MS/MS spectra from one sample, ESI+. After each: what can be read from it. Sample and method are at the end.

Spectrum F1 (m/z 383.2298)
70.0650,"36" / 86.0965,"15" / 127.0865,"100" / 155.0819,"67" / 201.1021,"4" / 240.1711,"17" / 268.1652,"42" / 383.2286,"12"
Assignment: Ion C18H31N4O5+, likely [M+H]+ of C18H30N4O5; structure open. Likely class: Polypeptides. It comes off at 4.7 min.
Structure candidates for C18H30N4O5 [M+H]+, most likely first: CCC(C)C(NC(=O)C1CCCN1C(=O)CN)C(=O)N1CCCC1C(=O)O: 0.21 | CC(C)CC(NC(=O)C1CCCN1C(=O)CN)C(=O)N1CCCC1C(=O)O (in silico): 0.08 | not listed: 0.71
Peak assignments: 383.2286 C18H31N4O5+ precursor | 268.1652 C13H22N3O3+ | 240.1711 C12H22N3O2+ | 201.1021 C12H13N2O+ | 155.0819 C7H11N2O2+ | 127.0865 C6H11N2O+ | 86.0965 C5H12N+ | 70.0650 C4H8N+

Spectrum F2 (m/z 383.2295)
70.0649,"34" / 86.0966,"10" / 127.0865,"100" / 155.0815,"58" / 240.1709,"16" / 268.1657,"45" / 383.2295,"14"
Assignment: Ion C18H31N4O5+, likely [M+H]+ of C18H30N4O5; structure open. It comes off at 4.7 min.
Structure candidates for C18H30N4O5 [M+H]+, most likely first: CCC(C)C(NC(=O)C1CCCN1C(=O)CN)C(=O)N1CCCC1C(=O)O: 0.21 | CC(C)CC(NC(=O)C1CCCN1C(=O)CN)C(=O)N1CCCC1C(=O)O (in silico): 0.08 | not listed: 0.71
Peak assignments: 383.2295 C18H31N4O5+ precursor | 268.1657 C13H22N3O3+ | 240.1709 C12H22N3O2+ | 155.0815 C7H11N2O2+ | 127.0865 C6H11N2O+ | 86.0966 C5H12N+ | 70.0649 C4H8N+

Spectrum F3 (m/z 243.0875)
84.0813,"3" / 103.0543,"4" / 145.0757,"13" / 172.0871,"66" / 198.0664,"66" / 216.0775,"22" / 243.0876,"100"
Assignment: Level 2: lumichrome | C12H10N4O2 | [M+H]+ | Cc1cc2nc3[nH]c(=O)[nH]c(=O)c3nc2cc1C. Belongs to Pteridines and derivatives. It comes off at 6.3 min.
Peak assignments: 243.0876 C12H11N4O2+ precursor | 216.0775 C11H10N3O2+ (loss of HCN) | 198.0664 C11H8N3O+ (loss of CH3NO) | 172.0871 C10H10N3+ (loss of C2HNO2) | 145.0757 C9H9N2+ (loss of C3H2N2O2) | 103.0543 C8H7+

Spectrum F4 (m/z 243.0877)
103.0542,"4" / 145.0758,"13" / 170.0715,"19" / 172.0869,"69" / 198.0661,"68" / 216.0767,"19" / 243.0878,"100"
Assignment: Putatively lumichrome (C12H10N4O2, [M+H]+): Cc1cc2nc3[nH]c(=O)[nH]c(=O)c3nc2cc1C Regioisomers cannot be ruled out by MS2. Belongs to Organoheterocyclic compounds > Pteridines and derivatives. It comes off at 6.4 min.
Peak assignments: 243.0878 C12H11N4O2+ precursor | 216.0767 C11H10N3O2+ (loss of HCN) | 198.0661 C11H8N3O+ (loss of CH3NO) | 172.0869 C10H10N3+ (loss of C2HNO2) | 170.0715 C10H8N3+ (loss of C2H3NO2) | 145.0758 C9H9N2+ (loss of C3H2N2O2) | 103.0542 C8H7+

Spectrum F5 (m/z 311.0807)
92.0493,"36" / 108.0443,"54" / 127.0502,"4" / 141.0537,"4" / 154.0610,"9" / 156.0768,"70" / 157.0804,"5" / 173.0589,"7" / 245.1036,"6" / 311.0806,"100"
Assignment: C12H14N4O4S, seen as [M+H]+. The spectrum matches Sulfadimethoxine, COc1cc(NS(=O)(=O)c2ccc(N)cc2)nc(OC)n1 (MSI level 2). It comes off at 7.0 min.
Peak assignments: 311.0806 C12H15N4O4S+ precursor | 245.1036 C12H13N4O2+ (loss of H2O2S) | 156.0768 C6H10N3O2+ | 154.0610 C6H8N3O2+ | 141.0537 C7H9O3+ | 127.0502 C5H7N2O2+ | 108.0443 C6H6NO+ | 92.0493 C6H6N+

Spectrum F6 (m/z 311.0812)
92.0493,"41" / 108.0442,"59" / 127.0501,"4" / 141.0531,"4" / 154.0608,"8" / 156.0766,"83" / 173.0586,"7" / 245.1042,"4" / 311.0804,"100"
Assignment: Putatively Sulfadimethoxine (C12H14N4O4S, [M+H]+): c1cc(N)ccc1S(=O)(=O)Nc1cc(OC)nc(OC)n1 A positional isomer or stereoisomer could give the same spectrum. It comes off at 7.1 min.
Peak assignments: 311.0804 C12H15N4O4S+ precursor | 156.0766 C6H10N3O2+ | 154.0608 C6H8N3O2+ | 127.0501 C5H7N2O2+ | 108.0442 C6H6NO+ | 92.0493 C6H6N+

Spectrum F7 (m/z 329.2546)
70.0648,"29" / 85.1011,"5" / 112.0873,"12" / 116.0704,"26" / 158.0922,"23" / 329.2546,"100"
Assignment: Ion C16H33N4O3+, likely [M+H]+ of C16H32N4O3; structure open. It comes off at 8.5 min.
Peak assignments: 329.2546 C16H33N4O3+ precursor | 158.0922 C6H12N3O2+ | 116.0704 C5H10NO2+ | 112.0873 C5H10N3+ | 85.1011 C6H13+ | 70.0648 C4H8N+

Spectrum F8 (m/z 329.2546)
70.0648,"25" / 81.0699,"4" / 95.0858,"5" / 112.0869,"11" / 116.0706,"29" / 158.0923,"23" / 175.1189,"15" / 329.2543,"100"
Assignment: Ion C16H33N4O3+, likely [M+H]+ of C16H32N4O3; structure open. Likely class: Carboxylic acids and derivatives. It comes off at 8.7 min.
Peak assignments: 329.2543 C16H33N4O3+ precursor | 175.1189 C6H15N4O2+ | 158.0923 C6H12N3O2+ | 116.0706 C5H10NO2+ | 112.0869 C5H10N3+ | 95.0858 C7H11+ | 81.0699 C6H9+ | 70.0648 C4H8N+

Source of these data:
Organism or sample type: Vibrio
MS platform: impact II
Extract: Lyophilized
Strain: Of7-H2
Medium: agar
Data set: Bacterial Isolates from Scleractinia Coral
Accession: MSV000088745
